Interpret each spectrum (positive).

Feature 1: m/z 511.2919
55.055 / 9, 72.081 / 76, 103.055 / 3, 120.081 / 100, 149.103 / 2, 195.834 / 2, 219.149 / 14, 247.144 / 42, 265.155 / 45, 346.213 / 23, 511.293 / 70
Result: Likely formula C28H38N4O5 ([M+H]+, ion C28H39N4O5+). Confidence 0.97. tR 956 s.
Peak formulas, by exact mass: 55.055 C4H7+; 72.081 C4H10N+; 120.081 C8H10N+; 219.149 C13H19N2O+; 247.144 C14H19N2O2+; 265.155 C14H21N2O3+; 346.213 C19H28N3O3+; 511.293 precursor
Chance of each structure for C28H38N4O5 [M+H]+: CC(C)C(N)C(=O)NC(Cc1ccccc1)C(=O)NC(Cc1ccccc1)C(=O)NC(C(=O)O)C(C)C (in silico), p=0.20; Bilaid A, CC(C)C(NC(=O)C(N)Cc1ccccc1)C(=O)NC(C(=O)NC(Cc1ccccc1)C(=O)O)C(C)C, p=0.05; something else, p=0.75

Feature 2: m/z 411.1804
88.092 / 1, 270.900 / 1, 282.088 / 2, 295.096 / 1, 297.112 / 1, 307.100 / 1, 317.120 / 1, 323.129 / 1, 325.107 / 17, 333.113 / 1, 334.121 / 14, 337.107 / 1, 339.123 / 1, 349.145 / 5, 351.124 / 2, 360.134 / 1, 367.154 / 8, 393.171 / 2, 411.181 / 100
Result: Ion formula C24H27O6+; adduct and structure open. Likely class: Benzopyrans. Confidence 0.97. tR 956 s.
Peak formulas, by exact mass: 297.112 C18H17O4+; 323.129 C20H19O4+; 325.107 C19H17O5+; 333.113 C21H17O4+; 334.121 C21H18O4+•; 339.123 C20H19O5+; 349.145 C22H21O4+; 351.124 C21H19O5+; 367.154 C22H23O5+; 393.171 C24H25O5+; 411.181 precursor

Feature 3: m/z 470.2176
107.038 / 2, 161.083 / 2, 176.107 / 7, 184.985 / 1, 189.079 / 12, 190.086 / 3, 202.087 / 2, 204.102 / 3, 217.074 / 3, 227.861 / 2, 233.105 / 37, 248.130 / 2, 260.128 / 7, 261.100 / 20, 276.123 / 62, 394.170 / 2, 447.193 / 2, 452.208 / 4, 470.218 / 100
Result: Tentative composition C26H32NO7+. Confidence 0.61. tR 965 s.
Peak formulas, by exact mass: 176.107 C11H14NO+; 189.079 C11H11NO2+•; 190.086 C11H12NO2+; 204.102 C12H14NO2+; 233.105 C13H15NO3+•; 260.128 C15H18NO3+; 261.100 C14H15NO4+•; 276.123 C15H18NO4+; 452.208 C26H30NO6+; 470.218 precursor

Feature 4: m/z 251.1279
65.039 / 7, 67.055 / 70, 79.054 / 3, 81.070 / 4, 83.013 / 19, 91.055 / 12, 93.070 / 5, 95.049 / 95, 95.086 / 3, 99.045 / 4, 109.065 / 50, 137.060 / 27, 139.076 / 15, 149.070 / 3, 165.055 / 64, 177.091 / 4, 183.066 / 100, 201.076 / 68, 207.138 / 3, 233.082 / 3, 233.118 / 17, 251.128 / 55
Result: Likely formula C14H18O4 ([M+H]+, ion C14H19O4+). Confidence 0.94. tR 967 s.
Peak formulas, by exact mass: 65.039 C5H5+; 67.055 C5H7+; 81.070 C6H9+; 83.013 C4H3O2+; 91.055 C7H7+; 93.070 C7H9+; 95.049 C6H7O+; 99.045 C5H7O2+; 109.065 C7H9O+; 137.060 C8H9O2+; 139.076 C8H11O2+; 165.055 C9H9O3+; 183.066 C9H11O4+; 233.118 C14H17O3+; 251.128 precursor

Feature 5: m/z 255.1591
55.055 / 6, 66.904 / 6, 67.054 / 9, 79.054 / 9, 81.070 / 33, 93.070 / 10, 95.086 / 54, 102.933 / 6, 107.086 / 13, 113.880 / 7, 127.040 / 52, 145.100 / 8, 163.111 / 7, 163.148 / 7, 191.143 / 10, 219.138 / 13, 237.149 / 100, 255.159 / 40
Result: Likely formula C14H22O4 ([M+H]+, ion C14H23O4+). Confidence 0.79. tR 968 s.
Peak formulas, by exact mass: 55.055 C4H7+; 67.054 C5H7+; 79.054 C6H7+; 81.070 C6H9+; 93.070 C7H9+; 95.086 C7H11+; 107.086 C8H11+; 127.040 C6H7O3+; 163.111 C11H15O+; 163.148 C12H19+; 191.143 C13H19O+; 219.138 C14H19O2+; 237.149 C14H21O3+; 255.159 precursor
Chance of each structure for C14H22O4 [M+H]+: 4-methyl-2-octyl-5-oxo-2H-furan-3-carboxylic acid, CCCCCCCCC1OC(=O)C(C)=C1C(=O)O, p=0.10; CC(=CCCC(C)CO)CC1OC(=O)C(C)=C1O, p=0.04; something else, p=0.86

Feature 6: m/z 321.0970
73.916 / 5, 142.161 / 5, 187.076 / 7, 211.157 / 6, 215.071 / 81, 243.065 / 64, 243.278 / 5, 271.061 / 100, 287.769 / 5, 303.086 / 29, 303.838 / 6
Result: Likely formula C16H16O7 ([M+H]+, ion C16H17O7+). Confidence 0.97. tR 972 s.
Peak formulas, by exact mass: 187.076 C12H11O2+; 215.071 C13H11O3+; 243.065 C14H11O4+; 271.061 C15H11O5+; 303.086 C16H15O6+
Chance of each structure for C16H16O7 [M+H]+: Alpha-Diversonolic Ester, COC(=O)C1(O)c2c(oc3cc(C)cc(O)c3c2=O)CCC1O, p=0.30; Engyodontiumone D, COC(=O)C1c2c(oc3cc(C)cc(O)c3c2=O)CC(O)C1O, p=0.05; Engyodontiumone E, COC(=O)C1c2c(oc3cc(CO)cc(O)c3c2=O)CCC1O, p=0.04; COC(=O)C1(O)c2c(oc3cc(C)c(O)cc3c2=O)CCC1O, p=0.03; something else, p=0.58

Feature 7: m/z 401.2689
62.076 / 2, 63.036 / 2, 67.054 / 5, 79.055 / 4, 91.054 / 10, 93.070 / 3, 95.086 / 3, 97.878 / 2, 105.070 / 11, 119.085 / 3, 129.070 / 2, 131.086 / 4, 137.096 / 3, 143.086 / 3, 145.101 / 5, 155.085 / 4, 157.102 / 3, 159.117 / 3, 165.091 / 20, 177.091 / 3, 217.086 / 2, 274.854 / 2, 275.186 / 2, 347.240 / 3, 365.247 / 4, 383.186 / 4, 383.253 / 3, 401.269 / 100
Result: Ion formula C25H37O4+; adduct and structure open. Confidence 0.99. tR 973 s.
Peak formulas, by exact mass: 67.054 C5H7+; 79.055 C6H7+; 91.054 C7H7+; 93.070 C7H9+; 95.086 C7H11+; 105.070 C8H9+; 119.085 C9H11+; 129.070 C10H9+; 131.086 C10H11+; 137.096 C9H13O+; 143.086 C11H11+; 145.101 C11H13+; 155.085 C12H11+; 157.102 C12H13+; 159.117 C12H15+; 165.091 C10H13O2+; 177.091 C11H13O2+; 217.086 C13H13O3+; 401.269 precursor
Chance of each structure for C25H36O4 [M+H]+: Neocyclocitrinol C, CC(=CC(O)C(C)O)C1CCC2C3=CC(=O)C4CC(=CCC(O)C4)C3CCC12C, p=0.08; C=CC1(O)CCC2(C)C(CCC3C2CCC2(C)C(C4=CC(=O)OC4)CCC32O)C1, p=0.03; something else, p=0.89

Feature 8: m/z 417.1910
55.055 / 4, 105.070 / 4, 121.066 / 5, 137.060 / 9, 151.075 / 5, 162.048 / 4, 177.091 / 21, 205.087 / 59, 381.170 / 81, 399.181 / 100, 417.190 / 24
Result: Ion formula C23H29O7+; adduct and structure open. Confidence 0.95. tR 973 s.
Peak formulas, by exact mass: 121.066 C8H9O+; 137.060 C8H9O2+; 177.091 C11H13O2+; 205.087 C12H13O3+; 381.170 C23H25O5+; 399.181 C23H27O6+; 417.190 precursor
Chance of each structure for C23H28O7 [M+H]+: Penicitrinol h, CC1=C2C(C)C(C)OC2(O)C2(O)Oc3cc(O)c(C)c(C(C)C(C)O)c3C=C2C1=O, p=0.30; something else, p=0.70

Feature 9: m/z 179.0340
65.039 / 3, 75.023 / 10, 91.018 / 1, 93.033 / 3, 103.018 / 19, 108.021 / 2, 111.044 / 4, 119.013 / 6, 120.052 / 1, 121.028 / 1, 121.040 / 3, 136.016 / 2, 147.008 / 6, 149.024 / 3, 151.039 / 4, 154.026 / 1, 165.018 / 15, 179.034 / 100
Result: Ion formula C9H7O4+; adduct and structure open. Confidence 0.99. tR 974 s.
Peak formulas, by exact mass: 65.039 C5H5+; 93.033 C6H5O+; 108.021 C6H4O2+•; 136.016 C7H4O3+•; 149.024 C8H5O3+; 151.039 C8H7O3+; 165.018 C8H5O4+; 179.034 precursor

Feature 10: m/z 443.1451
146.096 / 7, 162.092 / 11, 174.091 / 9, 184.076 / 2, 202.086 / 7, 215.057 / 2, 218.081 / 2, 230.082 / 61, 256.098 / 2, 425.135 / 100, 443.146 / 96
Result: Tentative composition C22H23N2O8+. Confidence 0.80. tR 975 s.
Peak formulas, by exact mass: 146.096 C10H12N+; 162.092 C10H12NO+; 174.091 C11H12NO+; 202.086 C12H12NO2+; 230.082 C13H12NO3+; 425.135 C22H21N2O7+; 443.146 precursor

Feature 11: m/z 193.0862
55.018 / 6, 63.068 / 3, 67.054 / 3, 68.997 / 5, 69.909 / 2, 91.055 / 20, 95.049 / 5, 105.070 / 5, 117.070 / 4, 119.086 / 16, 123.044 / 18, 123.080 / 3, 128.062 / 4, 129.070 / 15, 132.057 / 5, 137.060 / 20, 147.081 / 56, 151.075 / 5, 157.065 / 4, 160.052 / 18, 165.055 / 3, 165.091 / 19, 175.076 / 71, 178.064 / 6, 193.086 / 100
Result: Ion formula C11H13O3+; adduct and structure open. Confidence 1.00. tR 977 s.
Peak formulas, by exact mass: 55.018 C3H3O+; 67.054 C5H7+; 68.997 C3HO2+; 91.055 C7H7+; 95.049 C6H7O+; 105.070 C8H9+; 117.070 C9H9+; 119.086 C9H11+; 123.044 C7H7O2+; 123.080 C8H11O+; 129.070 C10H9+; 137.060 C8H9O2+; 147.081 C10H11O+; 151.075 C9H11O2+; 157.065 C11H9O+; 160.052 C10H8O2+•; 165.091 C10H13O2+; 175.076 C11H11O2+; 193.086 precursor
Chance of each structure for C11H12O3 [M+H]+: 3,7-dimethyl-1H-isochromene-6,8-diol, CC1=Cc2cc(O)c(C)c(O)c2CO1, p=0.41; 6,8-dihydroxy-7-methyl-3,4-dihydro-2H-naphthalen-1-one, Cc1c(O)cc2c(c1O)C(=O)CCC2, p=0.08; something else, p=0.51

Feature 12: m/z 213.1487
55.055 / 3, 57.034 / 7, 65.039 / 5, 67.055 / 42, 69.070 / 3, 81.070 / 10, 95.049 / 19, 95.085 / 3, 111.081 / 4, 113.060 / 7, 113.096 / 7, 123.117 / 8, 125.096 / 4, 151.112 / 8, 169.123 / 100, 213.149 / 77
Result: Ion formula C12H21O3+; adduct and structure open. Confidence 1.00. tR 978 s.
Peak formulas, by exact mass: 57.034 C3H5O+; 65.039 C5H5+; 67.055 C5H7+; 81.070 C6H9+; 95.049 C6H7O+; 113.060 C6H9O2+; 113.096 C7H13O+; 123.117 C9H15+; 151.112 C10H15O+; 169.123 C10H17O2+; 213.149 precursor

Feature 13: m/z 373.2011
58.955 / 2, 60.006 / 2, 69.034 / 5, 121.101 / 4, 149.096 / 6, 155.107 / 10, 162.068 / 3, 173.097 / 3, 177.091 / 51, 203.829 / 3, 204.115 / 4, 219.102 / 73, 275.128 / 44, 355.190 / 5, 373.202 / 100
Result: Ion formula C22H29O5+; adduct and structure open. Confidence 1.00. tR 979 s.
Peak formulas, by exact mass: 69.034 C4H5O+; 121.101 C9H13+; 149.096 C10H13O+; 155.107 C9H15O2+; 177.091 C11H13O2+; 219.102 C13H15O3+; 275.128 C16H19O4+; 355.190 C22H27O4+; 373.202 precursor

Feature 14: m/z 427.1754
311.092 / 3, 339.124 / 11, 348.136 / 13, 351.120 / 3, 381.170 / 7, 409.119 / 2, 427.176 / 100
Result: Ion formula C24H27O7+; adduct and structure open. Confidence 0.99. tR 981 s.
Peak formulas, by exact mass: 311.092 C18H15O5+; 339.124 C20H19O5+; 348.136 C22H20O4+•; 381.170 C23H25O5+; 427.176 precursor

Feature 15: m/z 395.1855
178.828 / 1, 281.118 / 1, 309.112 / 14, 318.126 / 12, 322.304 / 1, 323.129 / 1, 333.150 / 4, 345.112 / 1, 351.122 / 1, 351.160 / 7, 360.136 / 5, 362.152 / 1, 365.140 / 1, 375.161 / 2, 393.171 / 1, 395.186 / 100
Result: Tentative composition C24H27O5+. Confidence 0.79. tR 983 s.
Peak formulas, by exact mass: 281.118 C18H17O3+; 309.112 C19H17O4+; 318.126 C21H18O3+•; 323.129 C20H19O4+; 333.150 C22H21O3+; 351.160 C22H23O4+; 365.140 C22H21O5+; 395.186 precursor
Chance of each structure for C24H26O5 [M+H]+: Oxodicitrinol A, Cc1c2c(c3oc4cc(=O)c(C)c5c-4c(c3c1O)OC(C)C5C)COC(C)C2C, p=0.07; COc1cc(-c2c(C(C)(C)O)oc(=O)c3ccccc23)ccc1OC1CCCC1, p=0.06; something else, p=0.87

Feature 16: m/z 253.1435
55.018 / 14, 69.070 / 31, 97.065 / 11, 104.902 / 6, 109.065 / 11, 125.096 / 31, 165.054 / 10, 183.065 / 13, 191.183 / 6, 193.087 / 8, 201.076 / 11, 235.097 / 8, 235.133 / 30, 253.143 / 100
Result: Ion formula C14H21O4+; adduct and structure open. Confidence 0.99. tR 985 s.
Peak formulas, by exact mass: 55.018 C3H3O+; 69.070 C5H9+; 97.065 C6H9O+; 109.065 C7H9O+; 125.096 C8H13O+; 165.054 C9H9O3+; 183.065 C9H11O4+; 193.087 C11H13O3+; 235.133 C14H19O3+; 253.143 precursor

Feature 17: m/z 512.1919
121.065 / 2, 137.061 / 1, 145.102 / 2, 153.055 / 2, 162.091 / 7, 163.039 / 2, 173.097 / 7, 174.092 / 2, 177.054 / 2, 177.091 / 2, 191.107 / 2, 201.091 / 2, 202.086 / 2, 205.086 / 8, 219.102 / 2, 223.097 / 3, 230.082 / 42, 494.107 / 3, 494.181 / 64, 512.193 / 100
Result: Tentative composition C27H30NO9+. Confidence 0.61. tR 987 s.
Peak formulas, by exact mass: 162.091 C10H12NO+; 173.097 C12H13O+; 205.086 C12H13O3+; 223.097 C12H15O4+; 230.082 C13H12NO3+; 494.181 C27H28NO8+; 512.193 precursor

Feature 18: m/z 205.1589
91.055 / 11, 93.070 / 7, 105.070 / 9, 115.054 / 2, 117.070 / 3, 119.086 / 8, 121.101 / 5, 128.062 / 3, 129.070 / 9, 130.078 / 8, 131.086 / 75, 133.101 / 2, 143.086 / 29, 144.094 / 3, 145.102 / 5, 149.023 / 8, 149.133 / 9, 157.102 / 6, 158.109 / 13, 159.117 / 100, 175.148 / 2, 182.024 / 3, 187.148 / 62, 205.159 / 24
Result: Ion formula C14H21O+; adduct and structure open. Confidence 1.00. tR 988 s.
Peak formulas, by exact mass: 91.055 C7H7+; 93.070 C7H9+; 105.070 C8H9+; 119.086 C9H11+; 121.101 C9H13+; 131.086 C10H11+; 143.086 C11H11+; 145.102 C11H13+; 149.133 C11H17+; 157.102 C12H13+; 158.109 C12H14+•; 159.117 C12H15+; 187.148 C14H19+; 205.159 precursor

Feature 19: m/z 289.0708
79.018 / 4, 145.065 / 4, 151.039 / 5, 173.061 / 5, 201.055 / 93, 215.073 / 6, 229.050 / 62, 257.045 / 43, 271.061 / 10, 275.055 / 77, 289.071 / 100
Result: Likely formula C15H12O6 ([M+H]+, ion C15H13O6+). Confidence 0.93. tR 989 s.
Peak formulas, by exact mass: 79.018 C5H3O+; 151.039 C8H7O3+; 173.061 C11H9O2+; 201.055 C12H9O3+; 229.050 C13H9O4+; 257.045 C14H9O5+; 271.061 C15H11O5+; 275.055 C14H11O6+; 289.071 precursor

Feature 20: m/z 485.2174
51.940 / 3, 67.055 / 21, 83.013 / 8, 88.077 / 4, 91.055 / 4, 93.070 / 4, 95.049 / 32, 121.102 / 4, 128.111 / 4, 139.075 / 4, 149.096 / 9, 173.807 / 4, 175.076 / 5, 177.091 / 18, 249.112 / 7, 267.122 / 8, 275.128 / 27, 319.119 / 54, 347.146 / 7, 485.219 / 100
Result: Tentative composition C27H33O8+. Confidence 0.61. tR 989 s.
Peak formulas, by exact mass: 67.055 C5H7+; 83.013 C4H3O2+; 91.055 C7H7+; 93.070 C7H9+; 95.049 C6H7O+; 121.102 C9H13+; 139.075 C8H11O2+; 149.096 C10H13O+; 175.076 C11H11O2+; 177.091 C11H13O2+; 249.112 C14H17O4+; 275.128 C16H19O4+; 319.119 C17H19O6+; 485.219 precursor

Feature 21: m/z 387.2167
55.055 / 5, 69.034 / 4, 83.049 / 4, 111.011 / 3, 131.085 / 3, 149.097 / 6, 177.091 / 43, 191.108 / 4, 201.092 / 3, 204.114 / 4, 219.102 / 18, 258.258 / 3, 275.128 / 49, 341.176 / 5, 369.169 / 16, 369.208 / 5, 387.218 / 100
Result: Ion formula C23H31O5+; adduct and structure open. Confidence 0.99. tR 991 s.
Peak formulas, by exact mass: 55.055 C4H7+; 69.034 C4H5O+; 83.049 C5H7O+; 131.085 C10H11+; 149.097 C10H13O+; 177.091 C11H13O2+; 191.108 C12H15O2+; 201.092 C13H13O2+; 219.102 C13H15O3+; 275.128 C16H19O4+; 341.176 C21H25O4+; 387.218 precursor

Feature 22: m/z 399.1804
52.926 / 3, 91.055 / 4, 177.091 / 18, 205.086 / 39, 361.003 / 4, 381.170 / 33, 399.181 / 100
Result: Ion formula C23H27O6+; adduct and structure open. Confidence 1.00. tR 994 s.
Peak formulas, by exact mass: 91.055 C7H7+; 177.091 C11H13O2+; 205.086 C12H13O3+; 381.170 C23H25O5+; 399.181 precursor

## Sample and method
Sample origin: Eurotium cristatum
Project: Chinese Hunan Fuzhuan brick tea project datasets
Keywords: dark tea, solid fermentation, Fuzhuan brick tea
